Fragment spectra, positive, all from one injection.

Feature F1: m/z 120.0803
major (>20%): 91.054 [C7H7+ loss of CH3N],103.053 [C8H7+ loss of NH3]. minor (<20%): 77.039 [C6H5+ loss of C2H5N],80.051,81.035,92.059,93.068,95.050,102.046,104.055,105.044,106.049,118.065,120.080 [C8H10N+ precursor].
-> Composition C8H10N+; not identified further. (p = 1.00). tR 32 s.

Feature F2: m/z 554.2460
major (>20%): 554.246 [C26H33FN9O2S+ precursor]. minor (<20%): 129.102 [C6H13N2O+],133.085,518.225 [C26H29FN9S+ loss of 2 H2O],519.228,520.235,536.235 [C26H31FN9OS+ loss of H2O],536.732,537.239,538.241,545.234,545.724.
-> Best formula C26H32FN9O2S as [M+H]+; not identified further. tR 242 s.

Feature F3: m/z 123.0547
major (>20%): 78.034 [C5H4N+ loss of CH3NO],80.049 [C5H6N+ loss of HNCO],96.044 [C5H6NO+ loss of HCN],123.055 [C6H7N2O+ precursor]. minor (<20%): 79.039,81.053,97.047,105.044,106.028,111.031.
-> [M+H]+ of C6H6N2O: Nicotinamide, NC(=O)c1cccnc1. Class: Pyridines and derivatives. (p = 0.91). tR 20 s.
Ranked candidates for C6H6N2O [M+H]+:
  Nicotinamide, NC(=O)c1cccnc1: 91%
  something else: 9%

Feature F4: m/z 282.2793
major (>20%): 69.070 [C5H9+],81.070 [C6H9+],83.085 [C6H11+ loss of C12H25NO],86.060 [C4H8NO+ loss of C14H28],93.069 [C7H9+ loss of C11H27NO],95.085 [C7H11+ loss of C11H25NO],97.065 [C6H9O+ loss of C12H27N],97.101 [C7H13+ loss of C11H23NO],100.075 [C5H10NO+ loss of C13H26],107.086 [C8H11+ loss of C10H25NO],109.100,111.080 [C7H11O+ loss of C11H25N],111.116 [C8H15+ loss of C10H21NO],114.091 [C6H12NO+ loss of C12H24],121.101 [C9H13+ loss of C9H23NO],125.096 [C8H13O+ loss of C10H23N],128.107 [C7H14NO+ loss of C11H22],135.116 [C10H15+ loss of C8H21NO],149.132 [C11H17+ loss of C7H19NO],240.268 [C16H34N+ loss of C2H2O],247.241 [C18H31+ loss of H2O + NH3],282.280 [C18H36NO+ precursor].
-> Composition C18H36NO+; not identified further. Class: Fatty Acyls. (p = 1.00). tR 480 s.

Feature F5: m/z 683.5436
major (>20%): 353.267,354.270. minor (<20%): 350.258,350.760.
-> Composition C38H76NaO8+; not identified further. (p = 0.99). tR 479 s.

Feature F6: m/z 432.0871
major (>20%): 261.035 [C9H13N2O3S2+ loss of C5H10NNaO4],375.068 [C14H19N2O6S2+ loss of H4NNaO],432.087 [C14H23N3NaO7S2+ precursor]. minor (<20%): 88.023,130.048,172.055,191.050,194.041,204.014 [C7H10NO2S2+],212.055,242.079 [C6H16N3O5S+ loss of C8H7NaO2S],267.041 [C9H12N2NaO4S+ loss of C5H11NO3S],269.051 [C9H17O5S2+ loss of C5H6N3NaO2],327.042,338.092,344.073 [C13H18N3O4S2+ loss of CH5NaO3],345.057 [C13H17N2O5S2+ loss of CH6NNaO2],357.051,370.068 [C12H17N3NaO7S+ loss of C2H6S],372.083 [C12H19N3NaO7S+ loss of C2H4S],376.070,390.077 [C14H20N3O6S2+ loss of H3NaO].
-> C14H23N3NaO7S2+; most likely C14H23N3O7S2 as [M+Na]+. No structure assigned. (p = 0.94). tR 134 s.
Ranked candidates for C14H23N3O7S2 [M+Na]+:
  CCSSCC(NC(=O)CCC(NC(C)=O)C(=O)O)C(=O)NCC(=O)O (in silico): 20%
  something else: 80%

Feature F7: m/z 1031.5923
major (>20%): 462.267,463.270,480.278,498.289. minor (<20%): 337.253 [C24H33O+],338.255,464.268,481.281,482.278 [C22H44NO8S+],499.292,516.298,517.299,1031.595 [C52H91N2O14S2+ precursor].
-> Composition C52H91N2O14S2+; not identified further. Class: Steroids and steroid derivatives. (p = 1.00). tR 267 s.
Ranked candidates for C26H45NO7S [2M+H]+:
  Taurocholic acid, CC(CCC(=O)NCCS(=O)(=O)O)C1CCC2C3C(O)CC4CC(O)CCC4(C)C3CC(O)C12C: 30%
  CC1CC(O)CC2CC(O)C3C(CC(O)C4(C)C(C(C)CCC(=O)NCCS(=O)(=O)O)CCC34)C12: 3%
  something else: 67%

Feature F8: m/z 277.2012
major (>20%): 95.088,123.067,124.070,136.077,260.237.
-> No confident match or formula. tR 360 s.

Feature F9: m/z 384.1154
major (>20%): 162.076,252.072 [C9H10N5O4+ loss of C5H8O4]. minor (<20%): 136.061 [C5H6N5+ protonated adenine],188.057 [C8H6N5O+ loss of C6H12O7],192.051 [C7H6N5O2+ loss of C7H12O6],206.066 [C8H8N5O2+ loss of C6H10O6],234.063 [C11H10N2O4+•],253.076.
-> S-N6-succinyladenosine, C14H17N5O8, [M+H]+, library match (level 2). SMILES O=C(O)CC(Nc1ncnc2c1ncn2C1OC(CO)C(O)C1O)C(=O)O Stereochemistry is not determined. tR 37 s.

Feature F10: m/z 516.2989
major (>20%): 126.021 [C2H8NO3S+],159.116 [C12H15+],161.132 [C12H17+],319.243,337.252 [C24H33O+ loss of C2H13NO6S],355.263 [C24H35O2+ loss of C2H11NO5S],462.267 [C26H40NO4S+ loss of 3 H2O]. minor (<20%): 145.101 [C11H13+],147.116 [C11H15+],173.132 [C13H17+],175.111 [C12H15O+],175.148 [C13H19+],185.132 [C14H17+],199.148 [C15H19+],208.063 [C7H14NO4S+],213.163 [C16H21+],300.126 [C14H22NO4S+],309.257 [C23H33+],338.256,463.270,480.278 [C26H42NO5S+ loss of 2 H2O],481.282.
-> C26H46NO7S+; most likely C26H45NO7S as [M+H]+. No structure assigned. Class: Steroids and steroid derivatives. (p = 0.99). tR 240 s.
Ranked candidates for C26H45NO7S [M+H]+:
  taurohyocholic acid, CC(CCC(=O)NCCS(=O)(=O)O)C1CCC2C3C(O)C(O)C4CC(O)CCC4(C)C3CCC12C: 30%
  CC(CCC(=O)NCCS(=O)(=O)O)C1CCC2C3(O)CCC4CC(O)CCC4(C)C3CC(O)C12C: 5%
  CC(CCC(=O)NCCS(=O)(=O)O)C1CCC2C3CC(O)C4CC(O)CCC4(C)C3CC(O)C12C: 3%
  something else: 62%

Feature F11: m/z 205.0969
major (>20%): 118.065 [C8H8N+ loss of C3H5NO2],132.080 [C9H10N+ loss of C2H3NO2],142.064 [C10H8N+ loss of CH5NO2],143.072 [C10H9N+•],144.079 [C10H10N+ loss of CH3NO2],146.060 [C9H8NO+ loss of C2H5NO]. minor (<20%): 91.053 [C7H7+ loss of C4H6N2O2],115.054 [C9H7+ loss of C2H6N2O2],117.058,119.068,130.064 [C9H8N+ indolylmethyl (quinolinium)],145.081,147.063,159.091 [C10H11N2+ tryptophan immonium],170.059 [C11H8NO+ loss of H2O + NH3],188.071 [C11H10NO2+ loss of NH3].
-> Putatively Tryptophan (C11H12N2O2, [M+H]+): NC(Cc1c[nH]c2ccccc12)C(=O)O Isomers are not excluded. Belongs to Organoheterocyclic compounds / Indoles and derivatives. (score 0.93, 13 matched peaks). tR 54 s.

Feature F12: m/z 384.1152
major (>20%): 162.077 [C7H8N5+],252.072 [C9H10N5O4+ loss of C5H8O4]. minor (<20%): 136.061,188.056 [C8H6N5O+ loss of C6H12O7],192.051 [C7H6N5O2+ loss of C7H12O6],206.067 [C8H8N5O2+ loss of C6H10O6],234.062 [C9H8N5O3+ loss of C5H10O5],253.075.
-> S-N6-succinyladenosine, C14H17N5O8, [M+H]+, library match (level 2). SMILES O=C(O)CC(Nc1ncnc2c1ncn2C1OC(CO)C(O)C1O)C(=O)O No standard was run, so an isomer is possible. tR 42 s.

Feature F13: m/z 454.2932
major (>20%): 313.274 [C19H37O3+ loss of C2H8NO4P]. minor (<20%): 155.011,239.237 [C16H31O+],282.280,314.277.
-> Level 3: LPE 16:0 | C21H44NO7P | [M+H]+. tR 387 s.

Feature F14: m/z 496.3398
major (>20%): 104.106 [C5H14NO+],184.073 [C5H15NO4P+]. minor (<20%): 86.097 [C5H12N+],124.999 [C2H6O4P+],185.076,313.274,496.340 [C24H51NO7P+ precursor].
-> lysophosphatidylcholine; LPC 16:0; C24H50NO7P; [M+H]+. tR 392 s.

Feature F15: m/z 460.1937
major (>20%): 180.086 [C6H14NO5+],194.102,313.140,314.143. minor (<20%): 152.058,153.067,166.070,181.087.
-> [M+H]+ of C20H25N7O6: 5-methyltetrahydrofolic acid, CN1c2c(nc(N)[nH]c2=O)NCC1CNc1ccc(C(=O)NC(CCC(=O)O)C(=O)O)cc1. Class: Pteridines and derivatives. (p = 0.93). tR 51 s.
Ranked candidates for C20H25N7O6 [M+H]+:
  5-methyltetrahydrofolic acid, CN1c2c(nc(N)[nH]c2=O)NCC1CNc1ccc(C(=O)NC(CCC(=O)O)C(=O)O)cc1: 93%
  something else: 7%

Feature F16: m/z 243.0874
major (>20%): 145.075 [C9H9N2+ loss of C3H2N2O2],170.071 [C10H8N3+ loss of C2H3NO2],172.086 [C10H10N3+ loss of C2HNO2],198.066 [C11H8N3O+ loss of CH3NO],216.076 [C11H10N3O2+ loss of HCN],243.087 [C12H11N4O2+ precursor]. minor (<20%): 103.054 [C8H7+ loss of C4H4N4O2],118.065 [C8H8N+ loss of C4H3N3O2],130.064 [C9H8N+ loss of C3H3N3O2],157.063,171.071,173.088,197.083,199.070,200.081 [C11H10N3O+ loss of HNCO],217.080.
-> lumichrome, C12H10N4O2, [M+H]+, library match (level 2). SMILES Cc1cc2nc3[nH]c(=O)[nH]c(=O)c3nc2cc1C. (Organoheterocyclic compounds > Pteridines and derivatives). tR 212 s.

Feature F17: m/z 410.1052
major (>20%): 130.050 [C5H8NO3+]. minor (<20%): 84.044 [C4H6NO+],88.022 [C3H6NS+],126.054,129.103,131.049 [C9H7O+],172.057,174.019,191.049,192.053,259.074 [C10H15N2O4S+ loss of C4H9NO3S],307.080.
-> C14H24N3O7S2+; most likely C14H23N3O7S2 as [M+H]+. No structure assigned. (p = 0.96). tR 123 s.
Ranked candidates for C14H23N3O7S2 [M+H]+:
  CSCSCC(NC(=O)CCC(NC(C)=O)C(=O)O)C(=O)NCC(=O)O (in silico): 21%
  CSCSCC(NC(=O)C(CCC(=O)O)NC(C)=O)C(=O)NCC(=O)O: 8%
  something else: 71%

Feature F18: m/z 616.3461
major (>20%): 188.092 [C8H14NO4+],313.274 [C22H35N+•],314.278,532.303 [C26H47NO8P+ loss of CH8O4]. minor (<20%): 106.065,122.060 [C7H8NO+],140.070 [C7H10NO2+],152.070 [C8H10NO2+],170.080 [C8H12NO3+],206.103,220.037 [C7H11NO5P+],294.073 [C10H17NO7P+],514.294,515.295,533.308,540.005,562.312 [C27H49NO9P+ loss of 3 H2O],580.323 [C27H51NO10P+ loss of 2 H2O].
-> C27H55NO12P+; most likely C27H54NO12P as [M+H]+. No structure assigned. Class: Glycerophospholipids. (p = 0.92). tR 377 s.
Ranked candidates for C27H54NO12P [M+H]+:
  CCCCCCCCCCCCCCCC(=O)OCC(O)COP(=O)(O)OCCNCC1(O)OCC(O)C(O)C1O: 41%
  CCCCCCCCCCCCCCCC(=O)OC(CO)COP(=O)(O)OCCNCC1(O)OCC(O)C(O)C1O: 13%
  something else: 46%

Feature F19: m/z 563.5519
major (>20%): 265.253,282.279 [C18H36NO+]. minor (<20%): 95.085 [C7H11+],97.101 [C7H13+],100.076 [C5H10NO+],111.080,111.116 [C8H15+],114.090,121.102,128.106 [C7H14NO+],135.116 [C10H15+],139.110 [C9H15O+],142.122 [C8H16NO+],149.132 [C11H17+],163.147,177.163 [C13H21+],240.238,247.243,248.245,266.257,283.282,561.381.
-> Composition C36H71N2O2+; not identified further. Class: Fatty Acyls. (p = 1.00). tR 481 s.

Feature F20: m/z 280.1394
major (>20%): 198.112 [C10H16NO3+ loss of CH6O4],216.123 [C10H18NO4+ loss of CH2O2 + H2O],244.118 [C11H18NO5+ loss of 2 H2O],262.129 [C11H20NO6+ loss of H2O]. minor (<20%): 84.081 [C5H10N+ loss of C6H12O7],87.031,112.039 [C5H6NO2+ loss of C6H16O5],114.091 [C6H12NO+ loss of C5H10O6],127.038 [C6H7O3+ loss of C5H15NO4],128.070 [C6H10NO2+ loss of C5H12O5],130.086 [C6H12NO2+ loss of C5H10O5],143.057,150.091 [C9H12NO+ loss of C2H10O6],154.086 [C8H12NO2+ loss of C3H10O5],156.101 [C8H14NO2+ loss of C3H8O5],161.068,180.102 [C10H14NO2+ loss of CH8O5],196.096 [C10H14NO3+ loss of CH8O4],214.107 [C10H16NO4+ loss of CH6O3],217.126,242.102,260.112.
-> C11H22NO7+; most likely C11H21NO7 as [M+H]+. No structure assigned. Class: Carboxylic acids and derivatives. (p = 0.99). tR 19 s.
Ranked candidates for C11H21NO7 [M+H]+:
  CC(C)C(NCC(=O)C(O)C(O)C(O)CO)C(=O)O: 22%
  N-(1-Deoxy-1-fructosyl)valine, CC(C)C(NCC1(O)OC(CO)C(O)C1O)C(=O)O: 20%
  N-(1-deoxy-fructopyranos-1-yl)-valine betaine, CC(C)C(NCC1(O)OCC(O)C(O)C1O)C(=O)O: 19%
  CC(C)C(NC(C=O)C(O)C(O)C(O)CO)C(=O)O: 8%
  something else: 31%

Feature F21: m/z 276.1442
major (>20%): 161.068,212.128 [C11H18NO3+ loss of CH2O2 + H2O],230.138 [C11H20NO4+ loss of CH2O2],258.133 [C12H20NO5+ loss of H2O]. minor (<20%): 85.028 [C4H5O2+ loss of C8H17NO4],86.096 [C5H12N+ loss of C7H10O6],87.031,88.040 [C3H6NO2+ loss of C9H16O4],97.028 [C5H5O2+ loss of C7H17NO4],98.096 [C6H12N+ loss of C6H10O6],112.039 [C5H6NO2+ loss of C7H16O4],127.039 [C6H7O3+ loss of C6H15NO3],128.107 [C7H14NO+ loss of C5H8O5],138.053,143.056,144.102 [C7H14NO2+ loss of C5H8O4],156.065 [C7H10NO3+ loss of C5H12O3],164.107 [C10H14NO+ loss of C2H8O5],168.102 [C9H14NO2+ loss of C3H8O4],170.117 [C9H16NO2+ loss of C3H6O4],231.141,276.143 [C12H22NO6+ precursor].
-> Composition C12H22NO6+; not identified further. (p = 1.00). tR 23 s.

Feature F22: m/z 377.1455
major (>20%): 243.087 [C12H11N4O2+ loss of C5H10O4],377.146 [C17H21N4O6+ precursor]. minor (<20%): 70.065,130.065 [C9H8N+],130.084,169.075 [C11H9N2+],169.133,170.060 [C11H8NO+],172.086 [C10H10N3+],198.066 [C11H8N3O+ loss of C6H13NO5],200.082 [C11H10N3O+ loss of C6H11NO5],216.076 [C11H10N3O2+ loss of C6H11NO4],244.089,359.136.
-> [M+H]+ of C17H20N4O6: Riboflavin, Cc1cc2nc3c(=O)[nH]c(=O)nc-3n(CC(O)C(O)C(O)CO)c2cc1C. (p = 0.92). tR 169 s.
Ranked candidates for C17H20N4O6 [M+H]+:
  Riboflavin, Cc1cc2nc3c(=O)[nH]c(=O)nc-3n(CC(O)C(O)C(O)CO)c2cc1C: 92%
  something else: 8%

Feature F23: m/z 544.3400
major (>20%): 104.107 [C5H14NO+],184.073 [C5H15NO4P+]. minor (<20%): 86.096 [C5H12N+],124.999 [C2H6O4P+],185.076,526.329 [C28H49NO6P+ loss of H2O],544.340 [C28H51NO7P+ precursor].
-> Fragments are those of a lysophosphatidylcholine. Mass fits LPC 20:4, C28H50NO7P, as [M+H]+. Double-bond position and branching are not determined. tR 380 s.

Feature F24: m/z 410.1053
major (>20%): 130.049 [C5H8NO3+]. minor (<20%): 84.044 [C4H6NO+],88.021 [C3H6NS+],131.055,172.058,174.022 [C6H8NO3S+],191.048 [C6H11N2O3S+],259.070 [C13H11N2O4+ loss of CH13NO3S2].
-> C14H24N3O7S2+; most likely C14H23N3O7S2 as [M+H]+. No structure assigned. Class: Carboxylic acids and derivatives. (p = 0.96). tR 125 s.
Ranked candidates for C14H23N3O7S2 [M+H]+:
  CSCSCC(NC(=O)CCC(NC(C)=O)C(=O)O)C(=O)NCC(=O)O (in silico): 21%
  CSCSCC(NC(=O)C(CCC(=O)O)NC(C)=O)C(=O)NCC(=O)O: 8%
  something else: 71%

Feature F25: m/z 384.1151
major (>20%): 252.072 [C9H10N5O4+ loss of C5H8O4]. minor (<20%): 136.062 [C7H8N2O+•],162.077 [C7H8N5+],188.055,192.052 [C7H6N5O2+ loss of C7H12O6],206.067 [C8H8N5O2+ loss of C6H10O6],234.061 [C9H8N5O3+ loss of C5H10O5],253.075.
-> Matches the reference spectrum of S-N6-succinyladenosine. Formula C14H17N5O8, ion [M+H]+, structure O=C(O)CC(Nc1ncnc2c1ncn2C1OC(CO)C(O)C1O)C(=O)O. A positional isomer or stereoisomer could give the same spectrum. tR 36 s.

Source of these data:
Source: Mus musculus
MS platform: impact
Study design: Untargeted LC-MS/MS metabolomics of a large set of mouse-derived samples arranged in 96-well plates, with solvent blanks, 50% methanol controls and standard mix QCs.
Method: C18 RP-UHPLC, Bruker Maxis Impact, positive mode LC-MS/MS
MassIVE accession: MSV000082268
